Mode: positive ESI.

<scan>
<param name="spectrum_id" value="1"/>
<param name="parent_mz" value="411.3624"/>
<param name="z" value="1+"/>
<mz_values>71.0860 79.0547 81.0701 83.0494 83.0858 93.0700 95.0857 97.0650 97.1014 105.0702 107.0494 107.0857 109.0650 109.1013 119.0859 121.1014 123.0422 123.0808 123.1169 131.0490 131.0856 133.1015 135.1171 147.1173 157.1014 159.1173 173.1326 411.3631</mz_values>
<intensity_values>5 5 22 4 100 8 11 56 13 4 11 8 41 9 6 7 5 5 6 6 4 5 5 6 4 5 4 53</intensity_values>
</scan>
Likely formula C29H46O ([M+H]+, ion C29H47O+). Class: Steroids and steroid derivatives. (p = 0.95). Eluted at 13.1 min.
Candidates for C29H46O [M+H]+, with the chance of each: Stigmasta-4,22-dien-3-one, CCC(C=CC(C)C1CCC2C3CCC4=CC(=O)CCC4(C)C3CCC12C)C(C)C 0.49; C=C(C)C(C)(C)CCC(C)C1CCC2C3CCC4=CC(=O)CCC4(C)C3CCC12C 0.04; CCC(=CCC(C)C)C(C)C1CCC2C3CCC4=CC(=O)CCC4(C)C3CCC12C 0.04; not listed 0.43
Fragment ions: 71.0860 C5H11+; 79.0547 C6H7+; 81.0701 C6H9+; 83.0494 C5H7O+; 83.0858 C6H11+; 93.0700 C7H9+; 95.0857 C7H11+; 97.0650 C6H9O+; 97.1014 C7H13+; 107.0494 C7H7O+; 107.0857 C8H11+; 109.0650 C7H9O+; 109.1013 C8H13+; 119.0859 C9H11+; 121.1014 C9H13+; 123.0808 C8H11O+; 123.1169 C9H15+; 131.0490 C9H7O+; 133.1015 C10H13+; 135.1171 C10H15+; 147.1173 C11H15+; 157.1014 C12H13+; 159.1173 C12H15+; 173.1326 C13H17+; 411.3631 C29H47O+ (precursor)

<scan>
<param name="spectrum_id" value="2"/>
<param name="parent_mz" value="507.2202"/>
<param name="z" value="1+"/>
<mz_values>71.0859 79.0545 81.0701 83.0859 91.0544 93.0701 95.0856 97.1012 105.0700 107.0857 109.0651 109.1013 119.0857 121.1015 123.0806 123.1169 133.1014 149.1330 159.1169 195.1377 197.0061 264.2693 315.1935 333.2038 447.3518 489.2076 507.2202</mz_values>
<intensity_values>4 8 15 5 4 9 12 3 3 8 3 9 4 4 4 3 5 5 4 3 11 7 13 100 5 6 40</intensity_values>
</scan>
Likely formula C24H36O10 ([M+Na]+, ion C24H36NaO10+). (p = 0.95). Eluted at 13.2 min.
Fragment ions: 71.0859 C5H11+; 79.0545 C6H7+; 81.0701 C6H9+; 83.0859 C6H11+; 93.0701 C7H9+; 95.0856 C7H11+; 107.0857 C8H11+; 109.1013 C8H13+; 119.0857 C9H11+; 133.1014 C10H13+; 149.1330 C11H17+; 197.0061 C6H6NaO6+; 315.1935 C18H28NaO3+; 333.2038 C18H30NaO4+; 489.2076 C24H34NaO9+ loss of H2O; 507.2202 C24H36NaO10+ (precursor)

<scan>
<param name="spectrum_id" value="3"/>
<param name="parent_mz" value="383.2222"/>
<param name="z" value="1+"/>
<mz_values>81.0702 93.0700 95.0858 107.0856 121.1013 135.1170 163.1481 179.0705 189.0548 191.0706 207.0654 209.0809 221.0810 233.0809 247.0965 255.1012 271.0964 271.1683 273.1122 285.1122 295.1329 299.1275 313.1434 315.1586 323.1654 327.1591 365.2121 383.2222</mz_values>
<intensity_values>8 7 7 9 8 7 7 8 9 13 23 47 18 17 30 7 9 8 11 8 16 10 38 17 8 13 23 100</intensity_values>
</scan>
Precursor ion composition C24H31O4+; no structure assigned. Eluted at 13.4 min.
Fragment ions: 81.0702 C6H9+; 93.0700 C7H9+; 95.0858 C7H11+; 107.0856 C8H11+; 121.1013 C9H13+; 135.1170 C10H15+; 163.1481 C12H19+; 179.0705 C10H11O3+; 189.0548 C11H9O3+; 191.0706 C11H11O3+; 207.0654 C11H11O4+; 209.0809 C11H13O4+; 221.0810 C12H13O4+; 233.0809 C13H13O4+; 247.0965 C14H15O4+; 255.1012 C16H15O3+; 271.0964 C16H15O4+; 271.1683 C18H23O2+; 273.1122 C16H17O4+; 285.1122 C17H17O4+ loss of C7H14; 295.1329 C19H19O3+ loss of C5H12O; 299.1275 C18H19O4+ loss of C6H12; 313.1434 C19H21O4+ loss of C5H10; 315.1586 C19H23O4+ loss of C5H8; 323.1654 C21H23O3+ loss of C3H8O; 327.1591 C20H23O4+ loss of C4H8; 365.2121 C24H29O3+ loss of H2O; 383.2222 C24H31O4+ (precursor)

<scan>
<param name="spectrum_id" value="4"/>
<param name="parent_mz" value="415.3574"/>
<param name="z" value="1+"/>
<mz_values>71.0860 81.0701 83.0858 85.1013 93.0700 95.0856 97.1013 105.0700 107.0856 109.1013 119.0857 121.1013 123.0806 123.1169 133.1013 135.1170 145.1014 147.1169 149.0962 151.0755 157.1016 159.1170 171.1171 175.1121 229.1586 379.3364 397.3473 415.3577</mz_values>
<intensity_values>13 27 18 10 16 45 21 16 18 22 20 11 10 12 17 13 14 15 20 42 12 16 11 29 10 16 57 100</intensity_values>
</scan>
Likely formula C28H46O2 ([M+H]+, ion C28H47O2+). Class: Steroids and steroid derivatives. (p = 0.82). Eluted at 13.6 min.
Candidates for C28H46O2 [M+H]+, with the chance of each: 7-Ketocampesterol, CC(C)C(C)CCC(C)C1CCC2C3C(=O)C=C4CC(O)CCC4(C)C3CCC12C 0.12; CC(C)C(C)CCC(C)C1CCC2C3C(C=O)=C4CC(O)CCC4(C)C3CCC12C 0.10; 5a-Campestan-3,6-dion, CC(C)C(C)CCC(C)C1CCC2C3CC(=O)C4CC(=O)CCC4(C)C3CCC12C 0.04; CCC(CCCC1CCC2C3C(=O)C=C4CC(O)CCC4(C)C3CCC12C)C(C)C 0.04; CC(CCCC(C)(C)C)C1CCC2C3C(=O)C=C4CC(O)CCC4(C)C3CCC12C 0.03; not listed 0.67
Fragment ions: 71.0860 C5H11+; 81.0701 C6H9+; 83.0858 C6H11+; 85.1013 C6H13+; 93.0700 C7H9+; 95.0856 C7H11+; 97.1013 C7H13+; 105.0700 C8H9+; 107.0856 C8H11+; 109.1013 C8H13+; 119.0857 C9H11+; 121.1013 C9H13+; 123.0806 C8H11O+; 123.1169 C9H15+; 133.1013 C10H13+; 135.1170 C10H15+; 145.1014 C11H13+; 147.1169 C11H15+; 149.0962 C10H13O+; 151.0755 C9H11O2+; 157.1016 C12H13+; 159.1170 C12H15+; 171.1171 C13H15+; 175.1121 C12H15O+; 229.1586 C16H21O+; 379.3364 C28H43+ loss of 2 H2O; 397.3473 C28H45O+ loss of H2O; 415.3577 C28H47O2+ (precursor)

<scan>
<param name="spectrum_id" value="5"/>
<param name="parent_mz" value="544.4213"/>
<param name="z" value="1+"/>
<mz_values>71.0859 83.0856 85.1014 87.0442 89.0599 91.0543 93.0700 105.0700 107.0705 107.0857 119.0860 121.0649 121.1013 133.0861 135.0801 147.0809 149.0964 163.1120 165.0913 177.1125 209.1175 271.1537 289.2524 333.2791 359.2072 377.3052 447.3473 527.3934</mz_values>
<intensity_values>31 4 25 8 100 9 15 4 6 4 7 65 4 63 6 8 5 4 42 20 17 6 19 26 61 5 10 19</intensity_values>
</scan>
The ion is C30H58NO7+. (p = 1.00). Eluted at 13.9 min.
Fragment ions: 71.0859 C5H11+; 85.1014 C6H13+; 87.0442 C4H7O2+; 91.0543 C7H7+; 93.0700 C7H9+; 105.0700 C8H9+; 107.0705 C4H11O3+; 107.0857 C8H11+; 119.0860 C9H11+; 121.0649 C8H9O+; 135.0801 C9H11O+; 147.0809 C10H11O+; 149.0964 C10H13O+; 165.0913 C10H13O2+; 209.1175 C12H17O3+; 271.1537 C14H23O5+; 289.2524 C20H33O+; 359.2072 C18H31O7+; 447.3473 C28H47O4+ loss of C2H11NO3; 527.3934 C30H55O7+ loss of NH3

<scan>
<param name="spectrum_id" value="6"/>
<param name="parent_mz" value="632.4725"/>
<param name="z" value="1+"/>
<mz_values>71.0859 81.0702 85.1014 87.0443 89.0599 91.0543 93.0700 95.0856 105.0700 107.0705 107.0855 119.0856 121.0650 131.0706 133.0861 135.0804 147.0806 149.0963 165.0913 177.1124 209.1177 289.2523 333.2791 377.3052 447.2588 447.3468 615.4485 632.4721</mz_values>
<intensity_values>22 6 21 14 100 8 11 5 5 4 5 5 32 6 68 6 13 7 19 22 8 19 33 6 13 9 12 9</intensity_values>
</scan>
Level 3: related to the [M+NH4]+ ion of Nonoxynol-9, CCCCCCCCCc1ccc(OCCOCCOCCOCCOCCOCCOCCOCCOCCO)cc1, with +CH2 -O (-1.9793 Da). That gives C34H62O9 ([M+NH4]+). The scaffold is a hypothesis. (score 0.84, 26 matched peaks). Eluted at 13.9 min.
Fragment ions: 71.0859 C5H11+; 85.1014 C6H13+; 87.0443 C4H7O2+; 91.0543 C7H7+; 93.0700 C7H9+; 107.0705 C4H11O3+; 119.0856 C9H11+; 121.0650 C8H9O+; 131.0706 C6H11O3+; 135.0804 C9H11O+; 147.0806 C10H11O+; 149.0963 C10H13O+; 165.0913 C10H13O2+; 209.1177 C12H17O3+; 289.2523 C20H33O+; 333.2791 C22H37O2+; 615.4485 C34H63O9+ loss of NH3; 632.4721 C34H66NO9+ (precursor)

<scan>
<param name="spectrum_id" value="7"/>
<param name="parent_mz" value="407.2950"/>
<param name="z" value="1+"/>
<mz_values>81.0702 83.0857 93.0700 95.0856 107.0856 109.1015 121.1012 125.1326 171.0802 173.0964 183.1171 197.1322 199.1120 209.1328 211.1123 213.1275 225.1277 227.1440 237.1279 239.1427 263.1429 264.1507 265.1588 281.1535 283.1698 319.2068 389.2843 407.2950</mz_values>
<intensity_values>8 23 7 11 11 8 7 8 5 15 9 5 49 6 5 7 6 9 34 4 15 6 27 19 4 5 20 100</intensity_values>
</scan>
The ion is C28H39O2+. (p = 0.97). Eluted at 13.9 min.
Fragment ions: 81.0702 C6H9+; 83.0857 C6H11+; 93.0700 C7H9+; 95.0856 C7H11+; 107.0856 C8H11+; 109.1015 C8H13+; 121.1012 C9H13+; 125.1326 C9H17+; 171.0802 C12H11O+; 173.0964 C12H13O+; 183.1171 C14H15+; 197.1322 C15H17+; 199.1120 C14H15O+; 209.1328 C16H17+; 211.1123 C15H15O+; 213.1275 C15H17O+; 225.1277 C16H17O+; 227.1440 C16H19O+; 237.1279 C17H17O+; 239.1427 C17H19O+; 263.1429 C19H19O+; 264.1507 C19H20O+•; 265.1588 C19H21O+; 281.1535 C19H21O2+; 283.1698 C19H23O2+; 319.2068 C23H27O+ loss of C5H12O; 389.2843 C28H37O+ loss of H2O; 407.2950 C28H39O2+ (precursor)

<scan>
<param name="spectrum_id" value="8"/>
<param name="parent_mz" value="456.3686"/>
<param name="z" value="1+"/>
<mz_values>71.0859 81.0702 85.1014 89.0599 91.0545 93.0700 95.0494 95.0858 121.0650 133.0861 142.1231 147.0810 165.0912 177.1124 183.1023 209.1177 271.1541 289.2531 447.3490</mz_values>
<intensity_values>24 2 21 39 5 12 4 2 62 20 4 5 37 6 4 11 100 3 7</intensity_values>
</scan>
Likely formula C26H46O5 ([M+NH4]+, ion C26H50NO5+). (p = 0.98). Eluted at 14.0 min.
Fragment ions: 71.0859 C5H11+; 85.1014 C6H13+; 91.0545 C7H7+; 93.0700 C7H9+; 95.0494 C6H7O+; 121.0650 C8H9O+; 147.0810 C10H11O+; 165.0912 C10H13O2+; 209.1177 C12H17O3+; 271.1541 C14H23O5+

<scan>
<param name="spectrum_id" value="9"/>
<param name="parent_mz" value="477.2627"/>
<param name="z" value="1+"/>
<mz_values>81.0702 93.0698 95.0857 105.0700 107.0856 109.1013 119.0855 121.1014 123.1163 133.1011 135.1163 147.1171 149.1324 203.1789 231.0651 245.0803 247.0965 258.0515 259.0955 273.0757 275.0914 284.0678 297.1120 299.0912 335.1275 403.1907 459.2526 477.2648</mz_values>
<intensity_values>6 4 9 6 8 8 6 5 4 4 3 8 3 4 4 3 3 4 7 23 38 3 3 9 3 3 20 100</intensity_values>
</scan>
The ion is best explained as C30H37O5+. Eluted at 14.0 min.
Fragment ions: 81.0702 C6H9+; 93.0698 C7H9+; 95.0857 C7H11+; 105.0700 C8H9+; 107.0856 C8H11+; 109.1013 C8H13+; 119.0855 C9H11+; 121.1014 C9H13+; 123.1163 C9H15+; 133.1011 C10H13+; 135.1163 C10H15+; 147.1171 C11H15+; 149.1324 C11H17+; 203.1789 C15H23+; 231.0651 C13H11O4+; 245.0803 C14H13O4+; 247.0965 C14H15O4+; 258.0515 C14H10O5+•; 259.0955 C15H15O4+; 273.0757 C15H13O5+; 275.0914 C15H15O5+; 297.1120 C18H17O4+; 299.0912 C17H15O5+; 335.1275 C21H19O4+; 403.1907 C26H27O4+ loss of C4H10O; 459.2526 C30H35O4+ loss of H2O; 477.2648 C30H37O5+ (precursor)

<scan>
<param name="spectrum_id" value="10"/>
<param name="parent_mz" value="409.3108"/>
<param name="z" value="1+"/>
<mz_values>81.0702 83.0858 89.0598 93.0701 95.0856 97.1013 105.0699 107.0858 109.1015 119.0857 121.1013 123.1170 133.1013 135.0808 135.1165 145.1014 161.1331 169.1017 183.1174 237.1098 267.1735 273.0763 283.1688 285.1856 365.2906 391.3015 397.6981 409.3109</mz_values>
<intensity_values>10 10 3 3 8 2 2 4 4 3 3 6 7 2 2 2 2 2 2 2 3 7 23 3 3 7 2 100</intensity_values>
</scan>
Tentative composition C28H41O2+. May be an in-source fragment. (p = 0.81). Eluted at 14.3 min.
Fragment ions: 81.0702 C6H9+; 83.0858 C6H11+; 93.0701 C7H9+; 95.0856 C7H11+; 97.1013 C7H13+; 105.0699 C8H9+; 107.0858 C8H11+; 109.1015 C8H13+; 119.0857 C9H11+; 121.1013 C9H13+; 123.1170 C9H15+; 133.1013 C10H13+; 135.0808 C9H11O+; 135.1165 C10H15+; 145.1014 C11H13+; 161.1331 C12H17+; 169.1017 C13H13+; 183.1174 C14H15+; 267.1735 C19H23O+; 283.1688 C19H23O2+; 285.1856 C19H25O2+; 391.3015 C28H39O+ loss of H2O; 409.3109 C28H41O2+ (precursor)

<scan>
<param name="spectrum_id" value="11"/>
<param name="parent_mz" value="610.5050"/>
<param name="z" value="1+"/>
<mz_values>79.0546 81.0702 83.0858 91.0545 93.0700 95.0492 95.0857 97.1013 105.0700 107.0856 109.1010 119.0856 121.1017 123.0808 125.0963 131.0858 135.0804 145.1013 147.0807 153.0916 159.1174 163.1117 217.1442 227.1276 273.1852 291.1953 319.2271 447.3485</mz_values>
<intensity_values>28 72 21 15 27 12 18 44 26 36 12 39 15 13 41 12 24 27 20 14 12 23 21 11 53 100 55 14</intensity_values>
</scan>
Likely formula C36H64O6 ([M+NH4]+, ion C36H68NO6+). (p = 0.95). Eluted at 14.4 min.
Fragment ions: 79.0546 C6H7+; 81.0702 C6H9+; 83.0858 C6H11+; 91.0545 C7H7+; 93.0700 C7H9+; 95.0492 C6H7O+; 95.0857 C7H11+; 97.1013 C7H13+; 105.0700 C8H9+; 107.0856 C8H11+; 109.1010 C8H13+; 119.0856 C9H11+; 121.1017 C9H13+; 123.0808 C8H11O+; 125.0963 C8H13O+; 131.0858 C10H11+; 135.0804 C9H11O+; 145.1013 C11H13+; 147.0807 C10H11O+; 153.0916 C9H13O2+; 159.1174 C12H15+; 163.1117 C11H15O+; 217.1442 C11H21O4+; 227.1276 C12H19O4+; 273.1852 C18H25O2+; 291.1953 C18H27O3+; 319.2271 C20H31O3+

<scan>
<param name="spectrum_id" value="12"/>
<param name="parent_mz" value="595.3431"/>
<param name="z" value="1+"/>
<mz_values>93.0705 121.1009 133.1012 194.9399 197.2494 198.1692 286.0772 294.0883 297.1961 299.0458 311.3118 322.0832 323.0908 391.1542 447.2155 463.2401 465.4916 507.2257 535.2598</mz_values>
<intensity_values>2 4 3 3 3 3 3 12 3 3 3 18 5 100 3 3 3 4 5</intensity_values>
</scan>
Not annotated. Eluted at 14.7 min.

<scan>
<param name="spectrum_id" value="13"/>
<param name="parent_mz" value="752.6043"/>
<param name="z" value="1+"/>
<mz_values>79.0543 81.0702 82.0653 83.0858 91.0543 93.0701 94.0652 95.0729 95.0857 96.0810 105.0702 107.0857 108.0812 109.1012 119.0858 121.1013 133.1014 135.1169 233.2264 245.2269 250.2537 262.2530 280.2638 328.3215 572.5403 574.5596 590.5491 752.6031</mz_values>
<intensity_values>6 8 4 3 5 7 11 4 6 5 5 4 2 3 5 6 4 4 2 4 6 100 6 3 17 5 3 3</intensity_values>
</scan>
Tentative composition C44H82NO8+. (p = 0.81). Eluted at 14.9 min.
Fragment ions: 79.0543 C6H7+; 81.0702 C6H9+; 82.0653 C5H8N+; 91.0543 C7H7+; 93.0701 C7H9+; 94.0652 C6H8N+; 95.0857 C7H11+; 96.0810 C6H10N+; 105.0702 C8H9+; 107.0857 C8H11+; 119.0858 C9H11+; 121.1013 C9H13+; 133.1014 C10H13+; 250.2537 C17H32N+; 262.2530 C18H32N+; 280.2638 C18H34NO+; 572.5403 C38H70NO2+; 574.5596 C38H72NO2+; 752.6031 C44H82NO8+ (precursor)

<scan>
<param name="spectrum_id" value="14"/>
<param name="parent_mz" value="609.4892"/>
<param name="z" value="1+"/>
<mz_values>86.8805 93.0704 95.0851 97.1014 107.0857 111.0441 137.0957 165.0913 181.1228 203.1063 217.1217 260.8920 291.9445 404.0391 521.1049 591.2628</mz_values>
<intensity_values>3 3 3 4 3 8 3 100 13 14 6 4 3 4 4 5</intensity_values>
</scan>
The ion is C40H65O4+. (p = 0.92). Eluted at 15.3 min.
Fragment ions: 111.0441 C6H7O2+; 165.0913 C10H13O2+; 181.1228 C11H17O2+; 203.1063 C13H15O2+; 217.1217 C14H17O2+

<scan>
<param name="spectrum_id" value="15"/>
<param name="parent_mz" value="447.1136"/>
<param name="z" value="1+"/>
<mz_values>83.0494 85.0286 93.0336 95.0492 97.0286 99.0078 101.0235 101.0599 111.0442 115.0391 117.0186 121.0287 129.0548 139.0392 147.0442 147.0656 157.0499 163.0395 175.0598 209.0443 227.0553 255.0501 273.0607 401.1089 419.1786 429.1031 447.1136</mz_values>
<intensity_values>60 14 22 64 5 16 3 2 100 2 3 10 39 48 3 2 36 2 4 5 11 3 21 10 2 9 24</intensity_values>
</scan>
The ion is C18H23O13+. (p = 0.93). Eluted at 15.6 min.
Fragment ions: 83.0494 C5H7O+; 85.0286 C4H5O2+; 93.0336 C6H5O+; 95.0492 C6H7O+; 97.0286 C5H5O2+; 99.0078 C4H3O3+; 111.0442 C6H7O2+; 121.0287 C7H5O2+; 129.0548 C6H9O3+; 139.0392 C7H7O3+; 157.0499 C7H9O4+; 209.0443 C10H9O5+; 227.0553 C10H11O6+; 273.0607 C11H13O8+; 401.1089 C17H21O11+ loss of CH2O2; 429.1031 C18H21O12+ loss of H2O; 447.1136 C18H23O13+ (precursor)

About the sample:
Species: Solanum lycopersicum
Instrument: Q Exactive
Study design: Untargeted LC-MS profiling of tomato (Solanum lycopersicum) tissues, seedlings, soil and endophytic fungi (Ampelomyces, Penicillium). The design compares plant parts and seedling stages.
Extract: moist swab (50% ethanol)
Material: Surface
Method: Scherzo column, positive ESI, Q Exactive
Project: Tomato Endophyte Positive Mode
